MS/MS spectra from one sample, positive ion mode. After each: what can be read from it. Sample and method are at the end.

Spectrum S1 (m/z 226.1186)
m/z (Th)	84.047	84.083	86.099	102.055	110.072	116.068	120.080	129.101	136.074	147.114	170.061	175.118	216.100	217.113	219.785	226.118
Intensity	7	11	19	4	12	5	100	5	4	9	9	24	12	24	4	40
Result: No confident match or formula. tR 97 s.

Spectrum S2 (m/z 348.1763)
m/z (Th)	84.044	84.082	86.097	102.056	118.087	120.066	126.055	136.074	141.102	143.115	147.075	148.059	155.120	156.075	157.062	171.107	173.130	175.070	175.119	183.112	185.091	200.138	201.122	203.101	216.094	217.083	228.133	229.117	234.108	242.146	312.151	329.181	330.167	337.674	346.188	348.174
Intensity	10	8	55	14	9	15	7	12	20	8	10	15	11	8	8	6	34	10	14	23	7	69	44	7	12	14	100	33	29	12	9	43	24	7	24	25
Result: C14H26N3O7+; most likely C14H25N3O7 as [M+H]+. No structure assigned. Class: Polypeptides. tR 99 s.
Structure candidates for C14H25N3O7 [M+H]+, most likely first: Leu-Asp-Thr, CC(C)CC(N)C(=O)NC(CC(=O)O)C(=O)NC(C(=O)O)C(C)O (7%); Ile-Asp-Thr, CCC(C)C(N)C(=O)NC(CC(=O)O)C(=O)NC(C(=O)O)C(C)O (4%); none of these (89%)
Peaks: 84.044: C4H6NO+; 86.097: C5H12N+; 102.056: C4H8NO2+; 118.087: C5H12NO2+; 120.066: C4H10NO3+; 126.055: C6H8NO2+; 136.074: C8H10NO+; 141.102: C7H13N2O+; 147.075: C5H11N2O3+; 148.059: C5H10NO4+; 156.075: C6H10N3O2+ (loss of C8H16O5); 157.062: C6H9N2O3+ (loss of C8H17NO4); 175.070: C6H11N2O4+ (loss of C8H15NO3); 183.112: C9H15N2O2+ (loss of C5H11NO5); 185.091: C8H13N2O3+ (loss of C6H13NO4); 200.138: C9H18N3O2+ (loss of C5H8O5); 201.122: C9H17N2O3+ (loss of C5H9NO4); 203.101: C8H15N2O4+ (loss of C6H11NO3); 228.133: C10H18N3O3+ (loss of C4H8O4); 229.117: C10H17N2O4+ (loss of C4H9NO3); 234.108: C8H16N3O5+ (loss of C6H10O2); 330.167: C14H24N3O6+ (loss of H2O); 348.174: C14H26N3O7+ (precursor)

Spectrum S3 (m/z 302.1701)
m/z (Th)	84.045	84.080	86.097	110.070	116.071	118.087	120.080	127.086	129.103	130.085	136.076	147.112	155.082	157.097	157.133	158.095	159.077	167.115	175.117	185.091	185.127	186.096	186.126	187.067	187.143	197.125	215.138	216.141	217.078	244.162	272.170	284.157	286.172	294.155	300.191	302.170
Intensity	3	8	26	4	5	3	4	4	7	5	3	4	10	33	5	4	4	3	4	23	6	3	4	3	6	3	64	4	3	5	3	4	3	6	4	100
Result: Ion formula C13H24N3O5+; adduct and structure open. tR 100 s.
Peaks: 84.045: C4H6NO+; 84.080: C5H10N+; 86.097: C5H12N+; 110.070: C5H8N3+ (loss of C8H16O5); 116.071: C5H10NO2+ (loss of C8H14N2O3); 118.087: C5H12NO2+ (loss of C8H12N2O3); 120.080: C8H10N+ (loss of C5H14N2O5); 127.086: C6H11N2O+ (loss of C7H13NO4); 129.103: C6H13N2O+ (loss of C7H11NO4); 130.085: C6H12NO2+ (loss of C7H12N2O3); 136.076: C8H10NO+ (loss of C5H14N2O4); 147.112: C6H15N2O2+ (loss of C7H9NO3); 155.082: C7H11N2O2+ (loss of C6H13NO3); 157.097: C7H13N2O2+ (loss of C6H11NO3); 157.133: C8H17N2O+ (loss of C5H7NO4); 158.095: C11H12N+ (loss of C2H12N2O5); 159.077: C6H11N2O3+ (loss of C7H13NO2); 185.091: C8H13N2O3+ (loss of C5H11NO2); 185.127: C9H17N2O2+ (loss of C4H7NO3); 187.143: C9H19N2O2+ (loss of C4H5NO3); 215.138: C10H19N2O3+ (loss of C3H5NO2); 284.157: C13H22N3O4+ (loss of H2O); 302.170: C13H24N3O5+ (precursor)

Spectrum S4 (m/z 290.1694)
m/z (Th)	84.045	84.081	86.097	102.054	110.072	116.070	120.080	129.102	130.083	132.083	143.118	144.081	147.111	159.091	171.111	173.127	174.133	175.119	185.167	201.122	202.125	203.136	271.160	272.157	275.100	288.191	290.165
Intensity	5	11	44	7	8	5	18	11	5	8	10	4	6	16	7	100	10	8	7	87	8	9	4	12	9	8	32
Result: C12H24N3O5+; most likely C12H23N3O5 as [M+H]+. No structure assigned. tR 100 s.
Peaks: 84.045: C4H6NO+; 84.081: C5H10N+; 86.097: C5H12N+; 102.054: C4H8NO2+ (loss of C8H16N2O3); 116.070: C5H10NO2+ (loss of C7H14N2O3); 120.080: C8H10N+ (loss of C4H14N2O5); 129.102: C6H13N2O+ (loss of C6H11NO4); 143.118: C7H15N2O+ (loss of C5H9NO4); 144.081: C10H10N+ (loss of C2H14N2O5); 147.111: C6H15N2O2+ (loss of C6H9NO3); 159.091: C10H11N2+ (loss of C2H13NO5); 171.111: C8H15N2O2+ (loss of C4H9NO3); 173.127: C8H17N2O2+ (loss of C4H7NO3); 201.122: C9H17N2O3+ (loss of C3H7NO2); 272.157: C12H22N3O4+ (loss of H2O)

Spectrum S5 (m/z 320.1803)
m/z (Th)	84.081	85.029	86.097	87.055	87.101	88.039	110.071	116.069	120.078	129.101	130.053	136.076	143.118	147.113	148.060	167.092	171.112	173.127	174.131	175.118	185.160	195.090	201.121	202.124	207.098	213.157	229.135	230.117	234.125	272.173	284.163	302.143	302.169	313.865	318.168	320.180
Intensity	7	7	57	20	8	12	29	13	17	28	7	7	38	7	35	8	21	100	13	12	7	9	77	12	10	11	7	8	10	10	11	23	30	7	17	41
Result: C13H26N3O6+; most likely C13H25N3O6 as [M+H]+. No structure assigned. tR 100 s.
Structure candidates for C13H25N3O6 [M+H]+, most likely first: Ser-Leu-Thr, CC(C)CC(NC(=O)C(N)CO)C(=O)NC(C(=O)O)C(C)O (6%); Leu-Ser-Thr, CC(C)CC(N)C(=O)NC(CO)C(=O)NC(C(=O)O)C(C)O (4%); none of these (90%)
Peaks: 84.081: C5H10N+; 85.029: C4H5O2+; 86.097: C5H12N+; 87.055: C3H7N2O+; 88.039: C3H6NO2+; 110.071: C5H8N3+; 116.069: C5H10NO2+; 129.101: C6H13N2O+ (loss of C7H13NO5); 136.076: C8H10NO+ (loss of C5H16N2O5); 143.118: C7H15N2O+ (loss of C6H11NO5); 147.113: C6H15N2O2+ (loss of C7H11NO4); 148.060: C5H10NO4+ (loss of C8H16N2O2); 167.092: C6H15O5+ (loss of C7H11N3O); 171.112: C8H15N2O2+ (loss of C5H11NO4); 173.127: C8H17N2O2+ (loss of C5H9NO4); 201.121: C9H17N2O3+ (loss of C4H9NO3); 207.098: C7H15N2O5+ (loss of C6H11NO); 234.125: C12H16N3O2+ (loss of CH10O4); 302.169: C13H24N3O5+ (loss of H2O); 320.180: C13H26N3O6+ (precursor)

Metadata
Organism: Mus musculus
Instrument: maXis
Preparation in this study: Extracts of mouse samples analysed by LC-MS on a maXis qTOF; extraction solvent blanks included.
This injection: model: MUP-uPA; genotype: wild type
Data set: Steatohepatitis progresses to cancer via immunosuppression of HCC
Keywords: HCC, NAFLD, NASH
